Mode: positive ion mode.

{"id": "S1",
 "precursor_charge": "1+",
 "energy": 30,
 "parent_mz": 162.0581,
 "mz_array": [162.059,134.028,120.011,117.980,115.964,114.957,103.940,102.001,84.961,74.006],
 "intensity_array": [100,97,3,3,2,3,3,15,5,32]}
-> The ion is C6H12NO2S+. This ion alone may not settle the call. Estimated probability 0.97. Eluted at 208 s.
Fragment ions: 162.059: C6H12NO2S+ (precursor) | 134.028: C4H8NO2S+ loss of C2H4 | 102.001: C3H4NOS+ loss of C3H8O | 74.006: C2H4NS+ loss of C4H8O2

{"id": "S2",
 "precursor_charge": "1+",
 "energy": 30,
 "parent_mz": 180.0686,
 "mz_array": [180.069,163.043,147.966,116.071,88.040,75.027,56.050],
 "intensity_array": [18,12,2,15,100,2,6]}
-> C6H14NO3S+; most likely C6H13NO3S as [M+H]+. No structure assigned. Estimated probability 0.99. Eluted at 208 s.
Fragment ions: 180.069: C6H14NO3S+ (precursor) | 163.043: C6H11O3S+ loss of NH3 | 116.071: C5H10NO2+ loss of CH4OS | 88.040: C3H6NO2+ loss of C3H8OS | 56.050: C3H6N+

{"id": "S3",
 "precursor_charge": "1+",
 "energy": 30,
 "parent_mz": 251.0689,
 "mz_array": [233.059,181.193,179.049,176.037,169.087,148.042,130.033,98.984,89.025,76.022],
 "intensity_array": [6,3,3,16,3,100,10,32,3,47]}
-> C8H15N2O5S+; most likely C8H14N2O5S as [M+H]+. No structure assigned. Estimated probability 1.00. Eluted at 212 s.
Fragment ions: 233.059: C8H13N2O4S+ loss of H2O | 148.042: C5H10NO2S+ | 130.033: C5H8NOS+ | 76.022: C2H6NS+
Possible structures for C8H14N2O5S [M+H]+ (probability): CC(O)C(=O)NC(CS)C(=O)NCC(=O)O (in silico) 0.21 | none of these 0.79

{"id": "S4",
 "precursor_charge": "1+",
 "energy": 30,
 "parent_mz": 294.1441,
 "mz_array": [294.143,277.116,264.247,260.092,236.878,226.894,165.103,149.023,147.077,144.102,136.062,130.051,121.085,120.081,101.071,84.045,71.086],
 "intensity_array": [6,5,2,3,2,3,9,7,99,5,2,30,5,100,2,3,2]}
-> Formula C14H19N3O4, ion [M+H]+. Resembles Phe-Gln (NC(=O)CCC(NC(=O)C(N)Cc1ccccc1)C(=O)O) but not peak for peak; possibly an isomer. Eluted at 212 s.
Fragment ions: 294.143: C14H20N3O4+ (precursor) | 165.103: C9H13N2O+ | 147.077: C5H11N2O3+ | 130.051: C5H8NO3+ | 120.081: C8H10N+ | 101.071: C4H9N2O+ | 84.045: C4H6NO+

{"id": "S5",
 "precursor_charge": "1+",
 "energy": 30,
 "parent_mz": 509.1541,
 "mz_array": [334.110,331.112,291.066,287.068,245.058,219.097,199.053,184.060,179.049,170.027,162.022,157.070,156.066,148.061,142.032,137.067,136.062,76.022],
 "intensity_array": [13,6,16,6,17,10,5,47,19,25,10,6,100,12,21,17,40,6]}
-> C18H29N4O11S+; most likely C18H28N4O11S as [M+H]+. No structure assigned. Class: Carboxylic acids and derivatives. Estimated probability 0.96. Eluted at 213 s.
Fragment ions: 334.110: C8H20N3O11+ | 331.112: C17H19N2O3S+ | 291.066: C10H15N2O6S+ | 184.060: C6H8N4O3+• | 170.027: C7H8NO2S+ | 156.066: C7H10NO3+ | 148.061: C5H10NO4+ | 142.032: C6H8NOS+ | 76.022: C2H6NS+

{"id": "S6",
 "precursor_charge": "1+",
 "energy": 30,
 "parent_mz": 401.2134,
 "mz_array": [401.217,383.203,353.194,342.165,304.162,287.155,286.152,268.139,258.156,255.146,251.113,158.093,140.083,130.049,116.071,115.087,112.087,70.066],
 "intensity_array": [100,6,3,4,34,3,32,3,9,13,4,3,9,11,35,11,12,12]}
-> C16H29N6O6+; most likely C16H28N6O6 as [M+H]+. No structure assigned. Estimated probability 0.99. Eluted at 217 s.
Fragment ions: 401.217: C16H29N6O6+ (precursor) | 353.194: C15H25N6O4+ loss of CH4O2 | 342.165: C13H22N6O5+• | 304.162: C11H22N5O5+ loss of C5H7NO | 286.152: C11H20N5O4+ | 258.156: C10H20N5O3+ | 255.146: C11H19N4O3+ | 158.093: C6H12N3O2+ | 140.083: C6H10N3O+ | 130.049: C5H8NO3+ | 116.071: C5H10NO2+ | 115.087: C5H11N2O+ | 112.087: C5H10N3+ | 70.066: C4H8N+

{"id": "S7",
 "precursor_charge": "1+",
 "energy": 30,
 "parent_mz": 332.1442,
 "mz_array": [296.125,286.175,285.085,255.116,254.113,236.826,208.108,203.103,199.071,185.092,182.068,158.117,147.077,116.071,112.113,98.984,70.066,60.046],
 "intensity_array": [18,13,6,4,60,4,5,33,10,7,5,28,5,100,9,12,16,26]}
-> C13H22N3O7+; most likely C13H21N3O7 as [M+H]+. No structure assigned. Estimated probability 1.00. Eluted at 218 s.
Fragment ions: 296.125: C13H18N3O5+ loss of 2 H2O | 208.108: C10H14N3O2+ | 203.103: C8H15N2O4+ | 199.071: C8H11N2O4+ | 185.092: C8H13N2O3+ | 147.077: C5H11N2O3+ | 116.071: C5H10NO2+ | 112.113: C7H14N+ | 70.066: C4H8N+ | 60.046: C2H6NO+

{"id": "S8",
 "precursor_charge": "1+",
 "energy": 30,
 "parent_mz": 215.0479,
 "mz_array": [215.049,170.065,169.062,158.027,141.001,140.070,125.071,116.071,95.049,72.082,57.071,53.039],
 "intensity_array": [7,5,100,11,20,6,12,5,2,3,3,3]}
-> C8H11N2O3S+; most likely C8H10N2O3S as [M+H]+. No structure assigned. Estimated probability 0.98. Eluted at 220 s.
Fragment ions: 215.049: C8H11N2O3S+ (precursor) | 169.062: C7H9N2O3+ loss of CH2S | 158.027: C6H8NO2S+ loss of C2H3NO | 141.001: C6H5O2S+ loss of C2H6N2O | 140.070: C7H10NO2+ loss of CHNOS | 125.071: C6H9N2O+ loss of C2H2O2S | 116.071: C5H10NO2+ loss of C3HNOS
Possible structures for C8H10N2O3S [M+H]+ (probability): 1-(benzenesulfonyl)-3-methylurea, CNC(=O)NS(=O)(=O)c1ccccc1 0.53 | none of these 0.47

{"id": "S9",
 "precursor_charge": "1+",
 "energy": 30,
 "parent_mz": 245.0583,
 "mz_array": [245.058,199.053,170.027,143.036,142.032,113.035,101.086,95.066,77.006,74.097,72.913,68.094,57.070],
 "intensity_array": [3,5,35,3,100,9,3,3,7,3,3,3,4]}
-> The ion is C9H13N2O4S+. Estimated probability 1.00. Eluted at 220 s.
Fragment ions: 245.058: C9H13N2O4S+ (precursor) | 170.027: C7H8NO2S+ loss of C2H5NO2 | 142.032: C6H8NOS+ | 113.035: C4H5N2O2+ | 77.006: C2H5OS+

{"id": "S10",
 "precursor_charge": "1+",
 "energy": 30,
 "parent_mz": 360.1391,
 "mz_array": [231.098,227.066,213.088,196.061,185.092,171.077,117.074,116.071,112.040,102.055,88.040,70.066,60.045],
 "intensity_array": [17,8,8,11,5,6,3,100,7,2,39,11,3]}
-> C14H22N3O8+; most likely C14H21N3O8 as [M+H]+. No structure assigned. Estimated probability 1.00. Eluted at 226 s.
Fragment ions: 231.098: C9H15N2O5+ | 227.066: C9H11N2O5+ | 213.088: C9H13N2O4+ | 196.061: C9H10NO4+ | 185.092: C8H13N2O3+ | 171.077: C7H11N2O3+ | 116.071: C5H10NO2+ | 112.040: C5H6NO2+ | 88.040: C3H6NO2+ | 70.066: C4H8N+
Possible structures for C14H21N3O8 [M+H]+ (probability): Glu-Asp-Pro, NC(CCC(=O)O)C(=O)NC(CC(=O)O)C(=O)N1CCCC1C(=O)O 0.07 | CC(=O)NC(CO)C(=O)NC(CC(=O)O)C(=O)N1CCCC1C(=O)O (in silico) 0.06 | none of these 0.87

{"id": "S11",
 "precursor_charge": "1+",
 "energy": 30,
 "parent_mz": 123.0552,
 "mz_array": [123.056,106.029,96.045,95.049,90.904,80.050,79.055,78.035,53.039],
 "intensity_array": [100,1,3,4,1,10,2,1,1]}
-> [M+H]+ of C6H6N2O. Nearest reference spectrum Nicotinamide, NC(=O)c1cccnc1; the fit is partial, so an isomer is as likely. Eluted at 226 s.
Fragment ions: 123.056: C6H7N2O+ (precursor) | 106.029: C6H4NO+ loss of NH3 | 96.045: C5H6NO+ loss of HCN | 80.050: C5H6N+ loss of HNCO | 78.035: C5H4N+ loss of CH3NO | 53.039: C4H5+ loss of C2H2N2O

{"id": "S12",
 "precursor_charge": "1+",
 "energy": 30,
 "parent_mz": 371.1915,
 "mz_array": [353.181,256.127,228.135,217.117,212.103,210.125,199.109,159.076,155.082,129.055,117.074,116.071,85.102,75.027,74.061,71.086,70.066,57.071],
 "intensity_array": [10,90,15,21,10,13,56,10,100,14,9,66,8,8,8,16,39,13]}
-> C16H27N4O6+; most likely C16H26N4O6 as [M+H]+. No structure assigned. Estimated probability 0.98. Eluted at 228 s.
Fragment ions: 228.135: C10H18N3O3+ | 212.103: C9H14N3O3+ | 210.125: C10H16N3O2+ | 199.109: C9H15N2O3+ | 155.082: C7H11N2O2+ | 129.055: C6H9O3+ | 116.071: C5H10NO2+ | 85.102: C6H13+ | 74.061: C3H8NO+ | 71.086: C5H11+ | 70.066: C4H8N+ | 57.071: C4H9+

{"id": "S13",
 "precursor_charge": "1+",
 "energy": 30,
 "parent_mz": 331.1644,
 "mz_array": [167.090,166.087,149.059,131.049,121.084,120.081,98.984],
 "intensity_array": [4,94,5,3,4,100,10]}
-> The ion is C18H23N2O4+. Estimated probability 1.00. Eluted at 229 s.
Fragment ions: 166.087: C9H12NO2+ | 120.081: C8H10N+

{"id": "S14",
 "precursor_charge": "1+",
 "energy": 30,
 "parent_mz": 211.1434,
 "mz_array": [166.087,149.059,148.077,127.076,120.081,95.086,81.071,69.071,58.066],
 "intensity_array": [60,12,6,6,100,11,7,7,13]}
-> The ion is C11H19N2O2+. Estimated probability 1.00. Eluted at 230 s.
Fragment ions: 166.087: C9H12NO2+ loss of C2H7N | 148.077: C9H10NO+ loss of C2H9NO | 127.076: C7H11O2+ loss of C4H8N2 | 120.081: C8H10N+ loss of C3H9NO2 | 95.086: C7H11+ | 81.071: C6H9+ | 69.071: C5H9+ | 58.066: C3H8N+

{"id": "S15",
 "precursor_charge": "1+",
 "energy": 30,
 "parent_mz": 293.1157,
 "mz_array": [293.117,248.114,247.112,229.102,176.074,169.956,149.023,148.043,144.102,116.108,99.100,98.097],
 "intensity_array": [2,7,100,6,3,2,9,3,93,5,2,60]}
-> C11H21N2O5S+; most likely C11H20N2O5S as [M+H]+. No structure assigned. Estimated probability 0.95. Eluted at 233 s.
Fragment ions: 293.117: C11H21N2O5S+ (precursor) | 247.112: C10H19N2O3S+ loss of CH2O2 | 229.102: C10H17N2O2S+ loss of CH2O2 + H2O | 149.023: C8H5O3+ | 144.102: C7H14NO2+ | 116.108: C6H14NO+ | 98.097: C6H12N+

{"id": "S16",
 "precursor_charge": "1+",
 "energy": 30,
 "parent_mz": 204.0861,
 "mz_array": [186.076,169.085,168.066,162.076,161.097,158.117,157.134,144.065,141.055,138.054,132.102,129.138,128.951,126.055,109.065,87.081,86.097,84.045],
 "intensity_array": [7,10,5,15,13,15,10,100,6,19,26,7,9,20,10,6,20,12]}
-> The ion is C8H14NO5+. Estimated probability 1.00. Eluted at 238 s.
Fragment ions: 168.066: C8H10NO3+ loss of 2 H2O | 162.076: C6H12NO4+ loss of C2H2O | 144.065: C6H10NO3+ loss of C2H4O2 | 141.055: C7H9O3+ loss of CH5NO2 | 132.102: C6H14NO2+ loss of C2O3 | 126.055: C6H8NO2+ loss of C2H6O3 | 109.065: C7H9O+ loss of CH5NO4 | 87.081: C5H11O+ | 86.097: C5H12N+ | 84.045: C4H6NO+
Possible structures (probability): N-Acetyl-D-Mannosamine, CC(=O)NC(C=O)C(O)C(O)C(O)CO as [M+H-H2O]+ 0.07 | 2-Acetamidoglucal, CC(=O)NC1=COC(CO)C(O)C1O as [M+H]+ 0.05 | C=C(O)NC1C(O)OC(CO)C(O)C1O as [M+H-H2O]+ 0.04 | none of these 0.84

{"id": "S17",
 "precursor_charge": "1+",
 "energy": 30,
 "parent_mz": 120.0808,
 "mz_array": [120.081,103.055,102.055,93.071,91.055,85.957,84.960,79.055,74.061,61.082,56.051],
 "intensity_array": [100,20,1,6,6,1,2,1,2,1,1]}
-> The ion is C8H10N+. Estimated probability 1.00. Eluted at 239 s.
Fragment ions: 120.081: C8H10N+ (precursor) | 103.055: C8H7+ loss of NH3 | 93.071: C7H9+ loss of HCN | 91.055: C7H7+ loss of CH3N | 79.055: C6H7+ loss of C2H3N | 56.051: C3H6N+ loss of C5H4

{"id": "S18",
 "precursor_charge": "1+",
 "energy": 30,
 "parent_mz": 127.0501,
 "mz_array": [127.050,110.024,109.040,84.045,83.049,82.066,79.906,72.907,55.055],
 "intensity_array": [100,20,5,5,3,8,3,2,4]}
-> C5H7N2O2+; most likely C5H6N2O2 as [M+H]+. No structure assigned. Estimated probability 0.97. Eluted at 243 s.
Fragment ions: 127.050: C5H7N2O2+ (precursor) | 110.024: C5H4NO2+ loss of NH3 | 109.040: C5H5N2O+ loss of H2O | 84.045: C4H6NO+ loss of HNCO | 55.055: C4H7+ loss of CN2O2
Possible structures for C5H6N2O2 [M+H]+ (probability): Thymine, Cc1cnc(O)nc1O 0.37 | 6-methyl-1H-pyrimidine-2,4-dione, Cc1cc(=O)[nH]c(=O)[nH]1 0.04 | 6-hydroxy-5-methyl-1H-pyrazin-2-one, Cc1ncc(=O)[nH]c1O 0.03 | none of these 0.56

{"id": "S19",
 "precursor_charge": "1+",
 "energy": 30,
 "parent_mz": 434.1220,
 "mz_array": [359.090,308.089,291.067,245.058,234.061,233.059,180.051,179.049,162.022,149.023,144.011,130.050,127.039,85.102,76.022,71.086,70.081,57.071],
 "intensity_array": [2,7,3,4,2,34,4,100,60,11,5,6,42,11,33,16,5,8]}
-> C16H24N3O9S+; most likely C16H23N3O9S as [M+H]+. No structure assigned. Estimated probability 0.97. Eluted at 244 s.
Fragment ions: 308.089: C13H14N3O6+ | 149.023: C8H5O3+ | 144.011: C5H6NO2S+ | 130.050: C5H8NO3+ | 127.039: C6H7O3+ | 85.102: C6H13+ | 76.022: C2H6NS+ | 71.086: C5H11+ | 57.071: C4H9+

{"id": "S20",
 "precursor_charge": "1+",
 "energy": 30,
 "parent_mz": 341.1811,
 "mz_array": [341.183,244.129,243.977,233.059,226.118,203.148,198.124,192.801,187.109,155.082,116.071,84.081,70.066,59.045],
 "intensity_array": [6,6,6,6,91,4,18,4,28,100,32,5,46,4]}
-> C15H25N4O5+; most likely C15H24N4O5 as [M+H]+. No structure assigned. Class: Polypeptides. Estimated probability 0.99. Eluted at 244 s.
Fragment ions: 341.183: C15H25N4O5+ (precursor) | 244.129: C10H18N3O4+ loss of C5H7NO | 198.124: C9H16N3O2+ | 187.109: C8H15N2O3+ | 155.082: C7H11N2O2+ | 116.071: C5H10NO2+ | 84.081: C5H10N+ | 70.066: C4H8N+
Possible structures for C15H24N4O5 [M+H]+ (probability): CC(NC(=O)C1CCCN1C(=O)CN)C(=O)N1CCCC1C(=O)O (in silico) 0.07 | CC(NC(=O)CNC(=O)C1CCCN1)C(=O)N1CCCC1C(=O)O (in silico) 0.06 | none of these 0.87

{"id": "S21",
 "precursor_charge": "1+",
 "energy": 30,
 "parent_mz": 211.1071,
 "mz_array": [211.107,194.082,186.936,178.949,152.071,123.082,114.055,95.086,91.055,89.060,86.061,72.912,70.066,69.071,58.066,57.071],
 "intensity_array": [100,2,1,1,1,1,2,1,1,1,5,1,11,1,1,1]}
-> C10H15N2O3+; most likely C10H14N2O3 as [M+H]+. No structure assigned. Estimated probability 0.87. Eluted at 245 s.
Fragment ions: 211.107: C10H15N2O3+ (precursor) | 194.082: C10H12NO3+ loss of NH3 | 152.071: C8H10NO2+ loss of C2H5NO | 123.082: C8H11O+ loss of C2H4N2O2 | 114.055: C5H8NO2+ loss of C5H7NO | 95.086: C7H11+ | 91.055: C7H7+ | 89.060: C4H9O2+ | 86.061: C4H8NO+ | 70.066: C4H8N+ | 69.071: C5H9+ | 58.066: C3H8N+ | 57.071: C4H9+
Possible structures for C10H14N2O3 [M+H]+ (probability): Cyclic-Pro-hyp, O=C1C2CC(O)CN2C(=O)C2CCCN12 0.34 | none of these 0.66

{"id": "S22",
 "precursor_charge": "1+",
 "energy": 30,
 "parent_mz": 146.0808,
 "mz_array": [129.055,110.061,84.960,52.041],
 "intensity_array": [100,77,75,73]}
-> The ion is C6H12NO3+. Estimated probability 0.98. Eluted at 247 s.
Fragment ions: 129.055: C6H9O3+ loss of NH3 | 110.061: C6H8NO+ loss of 2 H2O

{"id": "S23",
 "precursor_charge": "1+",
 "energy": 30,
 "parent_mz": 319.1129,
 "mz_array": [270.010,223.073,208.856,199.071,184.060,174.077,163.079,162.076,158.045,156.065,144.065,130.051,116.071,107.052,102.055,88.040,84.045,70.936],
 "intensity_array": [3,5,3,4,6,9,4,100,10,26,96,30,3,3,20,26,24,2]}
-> C12H19N2O8+; most likely C12H18N2O8 as [M+H]+. No structure assigned. Estimated probability 0.99. Eluted at 248 s.
Fragment ions: 223.073: C10H11N2O4+ loss of C2H8O4 | 184.060: C8H10NO4+ | 174.077: C7H12NO4+ | 162.076: C6H12NO4+ | 158.045: C6H8NO4+ | 144.065: C6H10NO3+ | 130.051: C5H8NO3+ | 102.055: C4H8NO2+ | 88.040: C3H6NO2+ | 84.045: C4H6NO+
Possible structures for C12H18N2O8 [M+H]+ (probability): COC(=O)C(CCC(=O)O)NC(=O)C(CC(=O)O)NC(C)=O (in silico) 0.11 | CC(=O)NC(CC(=O)O)C(=O)NC(CCC(=O)O)CC(=O)O 0.03 | none of these 0.86

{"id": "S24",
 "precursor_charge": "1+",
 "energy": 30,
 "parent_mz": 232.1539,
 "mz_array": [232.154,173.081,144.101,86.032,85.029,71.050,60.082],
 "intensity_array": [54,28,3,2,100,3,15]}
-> C11H21NO4, seen as [M+H]+: CAR 4:0. Eluted at 252 s.
Fragment ions: 232.154: C11H22NO4+ (precursor) | 173.081: C8H13O4+ loss of C3H9N | 144.101: C7H14NO2+ loss of C4H8O2 | 85.029: C4H5O2+ | 71.050: C4H7O+ | 60.082: C3H10N+

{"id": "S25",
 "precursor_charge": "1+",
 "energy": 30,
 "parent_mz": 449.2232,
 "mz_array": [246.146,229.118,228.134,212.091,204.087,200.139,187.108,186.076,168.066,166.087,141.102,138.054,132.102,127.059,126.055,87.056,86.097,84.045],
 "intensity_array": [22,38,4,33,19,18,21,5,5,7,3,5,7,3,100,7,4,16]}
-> C18H33N4O9+; most likely C18H32N4O9 as [M+H]+. No structure assigned. Estimated probability 0.99. Eluted at 257 s.
Fragment ions: 246.146: C10H20N3O4+ | 228.134: C10H18N3O3+ | 212.091: C8H12N4O3+• | 204.087: C8H14NO5+ | 187.108: C8H15N2O3+ | 168.066: C8H10NO3+ | 166.087: C9H12NO2+ | 132.102: C6H14NO2+ | 126.055: C6H8NO2+ | 87.056: C3H7N2O+ | 86.097: C5H12N+ | 84.045: C4H6NO+
Possible structures for C18H32N4O9 [M+H]+ (probability): CC(=O)NC1C(NC(=O)CC(N)C(=O)NC(CC(C)C)C(=O)O)OC(CO)C(O)C1O (in silico) 0.10 | CCC(C)C(NC(=O)C(N)CC(=O)NC1OC(CO)C(O)C(O)C1NC(C)=O)C(=O)O (in silico) 0.03 | none of these 0.87

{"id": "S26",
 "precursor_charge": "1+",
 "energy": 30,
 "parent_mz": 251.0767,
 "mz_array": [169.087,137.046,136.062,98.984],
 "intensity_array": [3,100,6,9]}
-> The ion is C10H11N4O4+. Estimated probability 0.98. Eluted at 258 s.
Fragment ions: 137.046: C5H5N4O+
Possible structures (probability): Inosine, O=c1nc[nH]c2c1ncn2C1OC(CO)C(O)C1O as [M+H-H2O]+ 0.30 | O=c1[nH]cnc2c1ncn2C1OC(CO)=CC1O as [M+H]+ 0.07 | none of these 0.63

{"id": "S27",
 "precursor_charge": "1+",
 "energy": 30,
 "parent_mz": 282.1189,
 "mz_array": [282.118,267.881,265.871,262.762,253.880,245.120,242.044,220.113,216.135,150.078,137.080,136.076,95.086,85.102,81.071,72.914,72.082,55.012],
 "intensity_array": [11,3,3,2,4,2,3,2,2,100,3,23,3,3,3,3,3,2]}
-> The ion is C11H16N5O4+. Estimated probability 1.00. Eluted at 259 s.
Fragment ions: 282.118: C11H16N5O4+ (precursor) | 150.078: C6H8N5+ | 136.076: C8H10NO+

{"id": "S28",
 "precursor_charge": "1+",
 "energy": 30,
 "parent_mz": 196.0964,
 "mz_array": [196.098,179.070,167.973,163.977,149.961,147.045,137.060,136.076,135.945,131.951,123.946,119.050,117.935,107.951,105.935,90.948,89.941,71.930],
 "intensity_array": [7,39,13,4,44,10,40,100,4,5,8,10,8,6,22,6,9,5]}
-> C10H14NO3+; most likely C10H13NO3 as [M+H]+. No structure assigned. Estimated probability 0.99. Eluted at 261 s.
Fragment ions: 196.098: C10H14NO3+ (precursor) | 147.045: C9H7O2+ loss of CH7NO | 137.060: C8H9O2+ loss of C2H5NO | 136.076: C8H10NO+ loss of C2H4O2 | 119.050: C8H7O+ loss of C2H7NO2
Possible structures for C10H13NO3 [M+H]+ (probability): Tyrosine methyl ester, COC(=O)C(N)Cc1ccc(O)cc1 0.26 | none of these 0.74

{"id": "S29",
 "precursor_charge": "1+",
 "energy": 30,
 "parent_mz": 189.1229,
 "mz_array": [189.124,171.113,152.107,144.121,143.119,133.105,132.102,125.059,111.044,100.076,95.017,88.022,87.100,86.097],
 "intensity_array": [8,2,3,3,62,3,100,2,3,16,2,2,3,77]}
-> C8H17N2O3+; most likely C8H16N2O3 as [M+H]+. No structure assigned. Estimated probability 0.95. Eluted at 264 s.
Fragment ions: 189.124: C8H17N2O3+ (precursor) | 143.119: C7H15N2O+ loss of CH2O2 | 132.102: C6H14NO2+ loss of C2H3NO | 100.076: C5H10NO+ loss of C3H7NO2 | 86.097: C5H12N+
Possible structures for C8H16N2O3 [M+H]+ (probability): Gly-Ile, CCC(C)C(NC(=O)CN)C(=O)O 0.15 | Gly-Leu, CC(C)CC(NC(=O)CN)C(=O)O 0.12 | none of these 0.73

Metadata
Organism: Homo sapiens
MS platform: Agilent 6545 QTOF
Preparation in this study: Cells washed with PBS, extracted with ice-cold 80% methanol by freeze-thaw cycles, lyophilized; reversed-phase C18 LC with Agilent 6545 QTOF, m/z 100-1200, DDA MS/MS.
Run details: extract: 80% methanol; strain: MDA-MB-231; material: breast cancer cells; genotype: control (empty vector); chromatography: Reversed phase; Agilent InfityLab Poroshell 120 SB-C18 (100 x 2.1mm, 2.7um)
Project: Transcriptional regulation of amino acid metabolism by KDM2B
